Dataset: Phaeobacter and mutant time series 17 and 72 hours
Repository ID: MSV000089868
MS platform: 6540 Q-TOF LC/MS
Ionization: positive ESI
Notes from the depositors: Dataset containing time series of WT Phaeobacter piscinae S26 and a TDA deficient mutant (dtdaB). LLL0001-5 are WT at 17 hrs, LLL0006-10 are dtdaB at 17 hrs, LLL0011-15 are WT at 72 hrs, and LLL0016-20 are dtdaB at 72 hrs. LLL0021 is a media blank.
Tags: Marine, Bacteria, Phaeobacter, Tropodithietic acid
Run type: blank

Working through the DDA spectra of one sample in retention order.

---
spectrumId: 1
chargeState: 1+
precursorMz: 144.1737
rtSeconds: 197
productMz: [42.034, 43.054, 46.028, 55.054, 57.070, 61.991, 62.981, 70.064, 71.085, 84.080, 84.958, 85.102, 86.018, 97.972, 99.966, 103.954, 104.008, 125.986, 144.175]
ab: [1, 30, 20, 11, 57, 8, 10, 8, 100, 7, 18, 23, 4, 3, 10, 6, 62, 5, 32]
annotation: [null, "C3H7+", null, "C4H7+ (loss of C5H15N)", "C4H9+ (loss of C5H13N)", null, null, null, "C5H11+ (loss of C4H11N)", null, null, "C6H13+ (loss of C3H9N)", null, null, null, null, null, null, "precursor"]
Result: Ion formula C9H22N+; adduct and structure open. Likely class: Organonitrogen compounds. Estimated probability 1.00.

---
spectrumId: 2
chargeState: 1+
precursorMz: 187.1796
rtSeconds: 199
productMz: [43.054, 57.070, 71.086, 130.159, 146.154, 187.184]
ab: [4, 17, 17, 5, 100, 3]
annotation: [null, "C4H9+", "C5H11+", "C8H20N+ (loss of C2H3NO)", "C8H20NO+ (loss of C2H3N)", null]
Result: Ion formula C10H23N2O+; adduct and structure open. Estimated probability 0.97.

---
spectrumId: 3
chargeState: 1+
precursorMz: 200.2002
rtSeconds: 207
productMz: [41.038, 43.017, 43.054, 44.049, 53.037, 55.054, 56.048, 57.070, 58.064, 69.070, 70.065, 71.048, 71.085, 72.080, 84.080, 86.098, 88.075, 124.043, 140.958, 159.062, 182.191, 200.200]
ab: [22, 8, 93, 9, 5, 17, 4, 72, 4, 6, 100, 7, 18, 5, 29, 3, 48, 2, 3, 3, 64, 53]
annotation: ["C3H5+", "C2H3O+", "C3H7+", "C2H6N+", "C4H5+", "C4H7+", null, "C4H9+", null, "C5H9+", "C4H8N+", "C4H7O+", "C5H11+", "C4H10N+", "C5H10N+", null, "C4H10NO+", null, null, null, "C12H24N+ (loss of H2O)", "precursor"]
Result: Likely formula C12H25NO ([M+H]+, ion C12H26NO+). Estimated probability 0.98.

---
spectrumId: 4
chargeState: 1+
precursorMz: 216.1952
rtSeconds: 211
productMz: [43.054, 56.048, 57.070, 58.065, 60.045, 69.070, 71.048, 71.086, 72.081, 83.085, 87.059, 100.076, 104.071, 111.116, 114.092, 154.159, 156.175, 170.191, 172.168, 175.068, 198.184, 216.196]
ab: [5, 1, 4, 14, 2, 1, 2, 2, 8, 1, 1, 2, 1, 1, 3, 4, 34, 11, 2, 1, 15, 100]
annotation: ["C3H7+", null, "C4H9+", "C3H8N+", "C2H6NO+", null, "C4H7O+", "C5H11+", "C4H10N+", null, null, "C5H10NO+", null, null, "C6H12NO+", "C10H20N+ (loss of C2H6O2)", "C10H22N+ (loss of C2H4O2)", "C11H24N+ (loss of CH2O2)", null, null, "C12H24NO+ (loss of H2O)", "precursor"]
Result: Likely formula C12H25NO2 ([M+H]+, ion C12H26NO2+). Estimated probability 0.95.

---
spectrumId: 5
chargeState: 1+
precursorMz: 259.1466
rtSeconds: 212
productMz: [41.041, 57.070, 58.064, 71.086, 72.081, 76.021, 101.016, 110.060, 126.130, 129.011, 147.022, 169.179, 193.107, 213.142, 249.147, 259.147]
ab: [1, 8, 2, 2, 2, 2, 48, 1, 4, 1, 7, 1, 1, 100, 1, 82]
annotation: [null, "C4H9+", null, null, null, null, "C3H5N2S+", null, null, null, "C4H7N2O2S+", null, null, "C11H21N2S+ (loss of CH2O2)", null, "precursor"]
Result: Ion formula probably C12H23N2O2S+. Estimated probability 0.64.

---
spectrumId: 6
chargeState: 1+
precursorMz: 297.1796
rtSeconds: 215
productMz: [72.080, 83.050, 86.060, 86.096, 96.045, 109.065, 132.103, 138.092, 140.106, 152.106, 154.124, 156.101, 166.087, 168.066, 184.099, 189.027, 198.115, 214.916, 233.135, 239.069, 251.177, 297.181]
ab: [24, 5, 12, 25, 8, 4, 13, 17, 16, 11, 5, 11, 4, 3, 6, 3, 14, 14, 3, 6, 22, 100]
annotation: ["C4H10N+", "C5H7O+", "C4H8NO+", "C5H12N+", "C5H6NO+", "C7H9O+", null, "C8H12NO+", "C8H14NO+", "C9H14NO+", null, "C8H14NO2+", "C9H12NO2+", "C8H10NO3+", "C12H12N2+•", null, "C13H14N2+•", null, null, null, "C14H23N2O2+ (loss of CH2O2)", "precursor"]
Result: Likely formula C15H24N2O4 ([M+H]+, ion C15H25N2O4+). Likely class: Carboxylic acids and derivatives. Estimated probability 0.88.

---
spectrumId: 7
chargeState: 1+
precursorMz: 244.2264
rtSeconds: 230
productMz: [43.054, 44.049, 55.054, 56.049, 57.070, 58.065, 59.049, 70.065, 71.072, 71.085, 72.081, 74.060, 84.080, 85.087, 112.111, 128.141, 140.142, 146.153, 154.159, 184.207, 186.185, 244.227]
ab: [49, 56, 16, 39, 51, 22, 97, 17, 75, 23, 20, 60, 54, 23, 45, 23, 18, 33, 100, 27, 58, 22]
annotation: ["C3H7+", "C2H6N+", "C4H7+", "C3H6N+", "C4H9+", "C3H8N+", "C3H7O+", "C4H8N+", null, "C5H11+", "C4H10N+", "C3H8NO+", "C5H10N+", null, "C7H14N+", null, "C9H18N+", "C8H20NO+ (loss of C6H10O)", "C10H20N+ (loss of C4H10O2)", null, "C11H24NO+ (loss of C3H6O)", "precursor"]
Result: Likely formula C14H29NO2 ([M+H]+, ion C14H30NO2+). Estimated probability 0.92.

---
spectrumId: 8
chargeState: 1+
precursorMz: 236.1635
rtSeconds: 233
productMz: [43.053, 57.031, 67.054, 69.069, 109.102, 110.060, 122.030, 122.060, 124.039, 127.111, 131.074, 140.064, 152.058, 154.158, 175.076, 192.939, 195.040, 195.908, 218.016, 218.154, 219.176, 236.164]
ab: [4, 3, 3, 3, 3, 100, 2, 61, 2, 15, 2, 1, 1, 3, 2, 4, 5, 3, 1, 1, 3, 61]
annotation: ["C3H7+", null, null, null, null, "C6H8NO+", null, "C7H8NO+", null, "C8H15O+", null, null, null, null, null, null, null, null, null, null, null, "precursor"]
Result: Likely formula C14H21NO2 ([M+H]+, ion C14H22NO2+). Estimated probability 0.94.

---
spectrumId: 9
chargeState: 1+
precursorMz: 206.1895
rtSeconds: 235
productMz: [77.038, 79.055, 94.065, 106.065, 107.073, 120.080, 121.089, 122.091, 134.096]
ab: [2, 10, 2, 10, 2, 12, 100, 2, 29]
annotation: [null, "C6H7+", null, "C7H8N+", null, "C8H10N+ (loss of C6H14)", "C8H11N+•", null, "C9H12N+ (loss of C5H12)"]
Result: Likely formula C14H23N ([M+H]+, ion C14H24N+). Likely class: Pyridines and derivatives. Estimated probability 0.98.

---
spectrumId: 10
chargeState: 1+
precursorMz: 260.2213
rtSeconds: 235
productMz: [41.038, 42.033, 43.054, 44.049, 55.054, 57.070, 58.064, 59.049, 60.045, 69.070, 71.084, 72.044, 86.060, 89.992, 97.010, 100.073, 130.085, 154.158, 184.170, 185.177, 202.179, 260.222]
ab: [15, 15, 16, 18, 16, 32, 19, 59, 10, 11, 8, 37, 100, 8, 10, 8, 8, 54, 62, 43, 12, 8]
annotation: ["C3H5+", "C2H4N+", "C3H7+", "C2H6N+", "C4H7+", "C4H9+", "C3H8N+", "C3H7O+", "C2H6NO+", "C5H9+", null, "C3H6NO+", "C4H8NO+", null, null, null, null, "C10H20N+", "C11H22NO+ (loss of C3H8O2)", null, "C11H24NO2+ (loss of C3H6O)", "precursor"]
Result: Ion formula C14H30NO3+; adduct and structure open. Estimated probability 0.91.

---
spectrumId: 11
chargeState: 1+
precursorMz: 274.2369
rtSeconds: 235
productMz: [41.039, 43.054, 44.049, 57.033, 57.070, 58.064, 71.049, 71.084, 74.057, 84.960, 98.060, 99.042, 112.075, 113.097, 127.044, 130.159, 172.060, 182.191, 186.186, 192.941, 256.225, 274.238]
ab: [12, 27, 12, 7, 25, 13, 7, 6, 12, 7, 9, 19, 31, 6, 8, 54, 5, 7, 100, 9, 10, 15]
annotation: ["C3H5+", "C3H7+", "C2H6N+", "C3H5O+", "C4H9+", null, "C4H7O+", null, null, null, "C5H8NO+", null, "C6H10NO+", null, null, "C8H20N+", null, "C12H24N+ (loss of C3H8O3)", "C11H24NO+ (loss of C4H8O2)", null, null, "precursor"]
Result: Likely formula C15H31NO3 ([M+H]+, ion C15H32NO3+). Estimated probability 0.92.

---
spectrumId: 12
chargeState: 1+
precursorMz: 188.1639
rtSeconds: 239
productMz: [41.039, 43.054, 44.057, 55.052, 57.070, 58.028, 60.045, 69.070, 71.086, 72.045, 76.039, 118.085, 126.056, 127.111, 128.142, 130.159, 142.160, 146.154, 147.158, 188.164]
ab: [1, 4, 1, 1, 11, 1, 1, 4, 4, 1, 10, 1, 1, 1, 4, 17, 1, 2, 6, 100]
annotation: ["C3H5+", "C3H7+", null, null, "C4H9+", "C2H4NO+", null, "C5H9+", "C5H11+", "C3H6NO+", "C2H6NO2+", "C5H12NO2+ (loss of C5H10)", null, null, null, "C8H20N+ (loss of C2H2O2)", null, "C8H20NO+ (loss of C2H2O)", null, "precursor"]
Result: Likely formula C10H21NO2 ([M+H]+, ion C10H22NO2+). Estimated probability 0.98.
Ranked candidates for C10H21NO2 [M+H]+: 2-hydroxy-N-octylacetamide, CCCCCCCCNC(=O)CO: 39% | other: 61%

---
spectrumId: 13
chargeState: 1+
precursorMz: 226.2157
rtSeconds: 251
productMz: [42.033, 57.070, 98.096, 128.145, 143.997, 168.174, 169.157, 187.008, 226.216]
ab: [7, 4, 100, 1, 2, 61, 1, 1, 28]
annotation: ["C2H4N+", null, "C6H12N+", null, null, "C11H22N+ (loss of C3H6O)", null, null, "precursor"]
Result: Ion formula C14H28NO+; adduct and structure open. Likely class: Piperidines. Estimated probability 1.00.

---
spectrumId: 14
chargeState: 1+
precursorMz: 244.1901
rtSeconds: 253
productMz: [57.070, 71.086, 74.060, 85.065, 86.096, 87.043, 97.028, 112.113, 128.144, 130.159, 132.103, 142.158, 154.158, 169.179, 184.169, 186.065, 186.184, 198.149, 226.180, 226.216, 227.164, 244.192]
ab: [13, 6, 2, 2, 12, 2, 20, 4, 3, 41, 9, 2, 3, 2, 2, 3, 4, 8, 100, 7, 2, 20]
annotation: ["C4H9+", "C5H11+", null, null, "C5H12N+", null, "C5H5O2+", null, null, "C8H20N+", "C6H14NO2+", null, null, null, null, null, null, "C11H20NO2+ (loss of C2H6O)", "C13H24NO2+ (loss of H2O)", null, null, "precursor"]
Result: Likely formula C13H25NO3 ([M+H]+, ion C13H26NO3+). Estimated probability 0.97.

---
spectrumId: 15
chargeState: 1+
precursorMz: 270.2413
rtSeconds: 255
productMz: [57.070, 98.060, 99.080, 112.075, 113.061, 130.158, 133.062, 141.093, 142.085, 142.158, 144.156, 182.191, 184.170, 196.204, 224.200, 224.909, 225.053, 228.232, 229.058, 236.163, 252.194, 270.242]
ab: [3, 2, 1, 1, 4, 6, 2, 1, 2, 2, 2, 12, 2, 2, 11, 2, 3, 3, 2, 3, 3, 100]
annotation: ["C4H9+", "C5H8NO+", "C6H11O+", "C6H10NO+", null, "C8H20N+", null, null, null, "C9H20N+", null, "C12H24N+ (loss of C4H8O2)", "C11H22NO+ (loss of C5H10O)", null, "C14H26NO+ (loss of C2H6O)", null, null, "C14H30NO+ (loss of C2H2O)", null, null, null, "precursor"]
Result: Likely formula C16H31NO2 ([M+H]+, ion C16H32NO2+). Estimated probability 0.90.

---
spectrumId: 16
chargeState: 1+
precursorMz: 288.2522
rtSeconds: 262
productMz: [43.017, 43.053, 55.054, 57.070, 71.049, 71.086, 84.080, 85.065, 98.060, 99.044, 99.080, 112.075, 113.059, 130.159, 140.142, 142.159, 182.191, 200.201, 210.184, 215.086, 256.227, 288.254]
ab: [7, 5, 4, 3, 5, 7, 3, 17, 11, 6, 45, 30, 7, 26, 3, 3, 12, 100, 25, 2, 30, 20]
annotation: ["C2H3O+", "C3H7+", null, null, "C4H7O+", "C5H11+", null, "C5H9O+", "C5H8NO+", "C5H7O2+", "C6H11O+", "C6H10NO+", "C6H9O2+", "C8H20N+", null, null, "C12H24N+", "C12H26NO+ (loss of C4H8O2)", "C13H24NO+ (loss of C3H10O2)", null, "C15H30NO2+ (loss of CH4O)", "precursor"]
Result: Likely formula C16H33NO3 ([M+H]+, ion C16H34NO3+). Estimated probability 0.95.

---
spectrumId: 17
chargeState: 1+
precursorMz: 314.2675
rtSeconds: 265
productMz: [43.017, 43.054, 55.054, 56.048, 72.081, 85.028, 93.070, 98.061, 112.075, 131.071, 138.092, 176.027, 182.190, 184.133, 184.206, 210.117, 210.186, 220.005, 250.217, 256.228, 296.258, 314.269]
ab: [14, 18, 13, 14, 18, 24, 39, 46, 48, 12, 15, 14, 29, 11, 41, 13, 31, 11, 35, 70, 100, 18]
annotation: ["C2H3O+", "C3H7+", "C4H7+", null, "C4H10N+", "C4H5O2+", "C7H9+", "C5H8NO+", "C6H10NO+", "C6H11O3+", "C8H12NO+", null, "C12H24N+", "C10H18NO2+", "C12H26N+", null, "C13H24NO+", null, "C16H28NO+ (loss of C2H8O2)", "C15H30NO2+ (loss of C3H6O)", "C18H34NO2+ (loss of H2O)", "precursor"]
Result: Likely formula C18H35NO3 ([M+H]+, ion C18H36NO3+). Estimated probability 0.86.

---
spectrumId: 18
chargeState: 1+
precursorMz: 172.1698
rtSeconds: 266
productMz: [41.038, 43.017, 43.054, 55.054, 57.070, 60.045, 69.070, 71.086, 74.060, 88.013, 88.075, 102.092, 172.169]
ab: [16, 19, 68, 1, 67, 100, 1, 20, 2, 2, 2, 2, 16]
annotation: ["C3H5+", "C2H3O+", "C3H7+", null, "C4H9+", "C2H6NO+", null, "C5H11+", null, null, null, null, "precursor"]
Result: Likely formula C10H21NO ([M+H]+, ion C10H22NO+). Estimated probability 0.99.
Ranked candidates for C10H21NO [M+H]+: N-octylacetamide, CCCCCCCCNC(C)=O: 33% | N-(6-methylheptyl)acetamide, CC(=O)NCCCCCC(C)C: 4% | other: 63%

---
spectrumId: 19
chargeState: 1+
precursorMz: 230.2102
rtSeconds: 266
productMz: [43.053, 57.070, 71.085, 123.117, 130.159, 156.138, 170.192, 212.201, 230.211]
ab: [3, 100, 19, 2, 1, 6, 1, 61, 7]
annotation: [null, "C4H9+", "C5H11+", null, null, "C9H18NO+ (loss of C4H10O)", null, "C13H26NO+ (loss of H2O)", "precursor"]
Result: Likely formula C13H27NO2 ([M+H]+, ion C13H28NO2+). Estimated probability 0.99.

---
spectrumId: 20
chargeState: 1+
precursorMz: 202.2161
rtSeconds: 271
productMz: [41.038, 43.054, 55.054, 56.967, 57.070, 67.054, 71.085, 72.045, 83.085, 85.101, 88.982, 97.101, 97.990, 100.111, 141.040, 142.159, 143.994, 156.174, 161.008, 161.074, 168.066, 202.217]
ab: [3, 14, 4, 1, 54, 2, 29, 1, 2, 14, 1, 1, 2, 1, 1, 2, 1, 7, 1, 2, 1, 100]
annotation: ["C3H5+", "C3H7+", "C4H7+", null, "C4H9+", "C5H7+", "C5H11+", null, null, "C6H13+", null, null, null, null, null, null, null, "C10H22N+ (loss of C2H6O)", null, null, null, "precursor"]
Result: Likely formula C12H27NO ([M+H]+, ion C12H28NO+). Estimated probability 0.90.

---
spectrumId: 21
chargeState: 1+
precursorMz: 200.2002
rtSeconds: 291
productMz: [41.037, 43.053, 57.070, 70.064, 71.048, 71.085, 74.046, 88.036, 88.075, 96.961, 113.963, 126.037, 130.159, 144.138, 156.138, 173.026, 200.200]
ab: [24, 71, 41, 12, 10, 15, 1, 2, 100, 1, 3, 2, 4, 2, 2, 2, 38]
annotation: ["C3H5+", "C3H7+", "C4H9+", "C4H8N+", "C4H7O+", "C5H11+", null, null, "C4H10NO+", null, null, null, "C8H20N+ (loss of C4H6O)", null, null, null, "precursor"]
Result: Likely formula C12H25NO ([M+H]+, ion C12H26NO+). Estimated probability 0.95.

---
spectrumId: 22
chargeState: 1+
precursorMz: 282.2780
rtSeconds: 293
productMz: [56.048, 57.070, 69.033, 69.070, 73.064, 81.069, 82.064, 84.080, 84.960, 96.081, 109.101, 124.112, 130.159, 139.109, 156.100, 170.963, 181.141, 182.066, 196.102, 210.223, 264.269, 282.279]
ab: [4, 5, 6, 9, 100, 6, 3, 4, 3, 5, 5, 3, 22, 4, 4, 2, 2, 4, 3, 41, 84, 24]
annotation: [null, "C4H9+", "C4H5O+", "C5H9+", "C4H9O+", "C6H9+", null, null, null, "C6H10N+", "C8H13+", null, "C8H20N+", null, null, null, null, null, null, "C14H28N+ (loss of C4H8O)", "C18H34N+ (loss of H2O)", "precursor"]
Result: Ion formula C18H36NO+; adduct and structure open. Estimated probability 1.00.

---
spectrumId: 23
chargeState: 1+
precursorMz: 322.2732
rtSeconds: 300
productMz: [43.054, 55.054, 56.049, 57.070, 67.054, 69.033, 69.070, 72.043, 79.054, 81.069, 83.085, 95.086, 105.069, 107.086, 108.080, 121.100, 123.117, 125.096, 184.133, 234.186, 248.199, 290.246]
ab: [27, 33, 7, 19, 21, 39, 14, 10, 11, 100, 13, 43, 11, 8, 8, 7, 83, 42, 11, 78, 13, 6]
annotation: ["C3H7+", "C4H7+", "C3H6N+", "C4H9+", "C5H7+", "C4H5O+", "C5H9+", "C3H6NO+", "C6H7+", "C6H9+", "C6H11+", "C7H11+", "C8H9+", "C8H11+", "C7H10N+", "C9H13+", "C9H15+", "C8H13O+", "C10H18NO2+", "C15H24NO+ (loss of C5H12O)", "C16H26NO+ (loss of C4H10O)", "C19H32NO+ (loss of CH4O)"]
Result: Likely formula C20H35NO2 ([M+H]+, ion C20H36NO2+). Estimated probability 0.99.

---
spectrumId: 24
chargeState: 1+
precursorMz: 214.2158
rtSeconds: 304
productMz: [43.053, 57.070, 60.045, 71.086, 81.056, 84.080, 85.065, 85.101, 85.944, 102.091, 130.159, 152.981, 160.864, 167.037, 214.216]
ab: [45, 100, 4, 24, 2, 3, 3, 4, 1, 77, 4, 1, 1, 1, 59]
annotation: ["C3H7+", "C4H9+", null, "C5H11+", null, null, null, null, null, "C5H12NO+", "C8H20N+ (loss of C5H8O)", null, null, null, "precursor"]
Result: Likely formula C13H27NO ([M+H]+, ion C13H28NO+). Estimated probability 0.94.
Ranked candidates for C13H27NO [M+H]+: N-octylpentanamide, CCCCCCCCNC(=O)CCCC: 10% | other: 90%

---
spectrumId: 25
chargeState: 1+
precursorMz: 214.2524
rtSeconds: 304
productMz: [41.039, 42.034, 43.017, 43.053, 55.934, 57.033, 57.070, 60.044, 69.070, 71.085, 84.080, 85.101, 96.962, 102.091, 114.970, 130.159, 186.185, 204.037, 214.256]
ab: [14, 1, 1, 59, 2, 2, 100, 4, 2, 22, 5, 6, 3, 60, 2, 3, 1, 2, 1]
annotation: ["C3H5+", null, null, "C3H7+", null, null, "C4H9+", null, null, "C5H11+", null, "C6H13+", null, null, null, null, null, null, null]
Result: Ion formula C14H32N+; adduct and structure open. Likely class: Organonitrogen compounds. Estimated probability 1.00.
